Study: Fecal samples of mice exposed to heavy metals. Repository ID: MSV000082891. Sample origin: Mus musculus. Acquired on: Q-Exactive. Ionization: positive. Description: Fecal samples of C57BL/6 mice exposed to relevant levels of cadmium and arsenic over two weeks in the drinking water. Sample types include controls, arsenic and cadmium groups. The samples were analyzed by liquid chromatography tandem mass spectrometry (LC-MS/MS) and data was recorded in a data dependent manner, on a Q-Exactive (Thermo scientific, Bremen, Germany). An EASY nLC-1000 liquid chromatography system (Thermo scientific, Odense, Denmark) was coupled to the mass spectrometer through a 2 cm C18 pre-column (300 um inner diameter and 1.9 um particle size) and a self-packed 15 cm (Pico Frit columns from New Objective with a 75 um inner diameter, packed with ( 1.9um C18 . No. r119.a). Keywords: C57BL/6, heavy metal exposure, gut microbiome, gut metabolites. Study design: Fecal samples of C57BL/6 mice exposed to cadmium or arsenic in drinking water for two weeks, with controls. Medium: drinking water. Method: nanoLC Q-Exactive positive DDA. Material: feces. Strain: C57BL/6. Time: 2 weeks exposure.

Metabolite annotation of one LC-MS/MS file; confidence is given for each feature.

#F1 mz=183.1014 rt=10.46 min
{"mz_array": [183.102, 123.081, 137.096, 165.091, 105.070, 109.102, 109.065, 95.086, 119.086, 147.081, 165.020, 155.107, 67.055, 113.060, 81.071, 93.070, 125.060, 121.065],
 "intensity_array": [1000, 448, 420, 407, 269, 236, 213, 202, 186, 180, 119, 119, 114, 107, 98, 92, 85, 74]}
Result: The ion is C10H15O3+.
Fragment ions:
- m/z 183.102 precursor
- m/z 165.091 C10H13O2+ loss of H2O
- m/z 155.107 C9H15O2+ loss of CO
- m/z 147.081 C10H11O+ loss of 2 H2O
- m/z 137.096 C9H13O+ loss of CH2O2
- m/z 125.060 C7H9O2+ loss of C3H6O
- m/z 123.081 C8H11O+ loss of C2H4O2
- m/z 121.065 C8H9O+ loss of C2H6O2
- m/z 119.086 C9H11+ loss of CH2O2 + H2O
- m/z 113.060 C6H9O2+ loss of C4H6O
- m/z 109.102 C8H13+ loss of C2H2O3
- m/z 109.065 C7H9O+ loss of C3H6O2
- m/z 105.070 C8H9+ loss of C2H6O3
- m/z 95.086 C7H11+ loss of C3H4O3
- m/z 93.070 C7H9+ loss of C3H6O3
- m/z 81.071 C6H9+ loss of C4H6O3
- m/z 67.055 C5H7+ loss of C5H8O3

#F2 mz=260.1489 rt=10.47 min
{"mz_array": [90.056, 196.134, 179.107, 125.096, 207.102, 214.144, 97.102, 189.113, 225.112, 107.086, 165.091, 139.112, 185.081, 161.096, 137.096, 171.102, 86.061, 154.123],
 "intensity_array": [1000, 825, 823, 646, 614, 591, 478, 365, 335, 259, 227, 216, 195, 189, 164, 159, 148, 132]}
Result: Likely formula C12H21NO5 ([M+H]+, ion C12H22NO5+).
Ranked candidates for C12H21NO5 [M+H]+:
- 0.12 CC(NC(=O)CCCCCCCC(=O)O)C(=O)O (in silico)
- 0.88 something else
Fragment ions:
- m/z 225.112 C12H17O4+ loss of H2O + NH3
- m/z 214.144 C11H20NO3+ loss of CH2O2
- m/z 207.102 C12H15O3+ loss of 2 H2O + NH3
- m/z 196.134 C11H18NO2+ loss of CH2O2 + H2O
- m/z 189.113 C9H17O4+ loss of C3H5NO
- m/z 185.081 C9H13O4+ loss of C3H9NO
- m/z 179.107 C11H15O2+ loss of CH7NO3
- m/z 171.102 C9H15O3+ loss of C3H7NO2
- m/z 165.091 C10H13O2+ loss of C2H9NO3
- m/z 161.096 C11H13O+ loss of CH9NO4
- m/z 154.123 C9H16NO+ loss of C3H6O4
- m/z 139.112 C9H15O+ loss of C3H7NO4
- m/z 137.096 C9H13O+ loss of C3H9NO4
- m/z 125.096 C8H13O+ loss of C4H9NO4
- m/z 107.086 C8H11+ loss of C4H11NO5
- m/z 97.102 C7H13+ loss of C5H9NO5
- m/z 90.056 C3H8NO2+ loss of C9H14O3
- m/z 86.061 C4H8NO+ loss of C8H14O4

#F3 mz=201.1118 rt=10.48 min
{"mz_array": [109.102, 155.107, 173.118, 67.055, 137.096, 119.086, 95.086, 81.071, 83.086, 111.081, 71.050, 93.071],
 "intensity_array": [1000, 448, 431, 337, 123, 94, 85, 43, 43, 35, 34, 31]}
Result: The ion is C10H17O4+. May be an in-source fragment.
Fragment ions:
- m/z 173.118 C9H17O3+ loss of CO
- m/z 155.107 C9H15O2+ loss of CH2O2
- m/z 137.096 C9H13O+ loss of CH2O2 + H2O
- m/z 119.086 C9H11+ loss of CH6O4
- m/z 109.102 C8H13+ loss of C2H4O4
- m/z 95.086 C7H11+ loss of C3H6O4
- m/z 83.086 C6H11+ loss of C4H6O4
- m/z 81.071 C6H9+ loss of C4H8O4
- m/z 67.055 C5H7+ loss of C5H10O4
